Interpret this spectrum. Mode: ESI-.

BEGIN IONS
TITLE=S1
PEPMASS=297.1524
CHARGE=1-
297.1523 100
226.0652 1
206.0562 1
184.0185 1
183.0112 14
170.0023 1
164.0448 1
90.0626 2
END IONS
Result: C16H25O3S-; most likely C16H26O3S as [M-H]-. No structure assigned. Likely class: Benzene and substituted derivatives. Eluted at 571 s.
Peaks: 183.0112: C8H7O3S-; 297.1523: C16H25O3S- precursor

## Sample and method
Source: Homo sapiens
Mass spectrometer: Thermo Q Exactive HF hybrid Orbitrap
Study design: Targeted LC-MS/MS of short chain fatty acids in stool from children at high risk of peanut allergy. Stool was sampled in infancy and again in mid-childhood, and children were grouped by whether they developed peanut allergy by mid-childhood.
Run details: time: mid-childhood; clinical group: peanut allergy; method: reversed phase C18, negative mode, targeted PRM, derivatized SCFA; material: stool; treatment: peanut allergy_mid-childhood
Project: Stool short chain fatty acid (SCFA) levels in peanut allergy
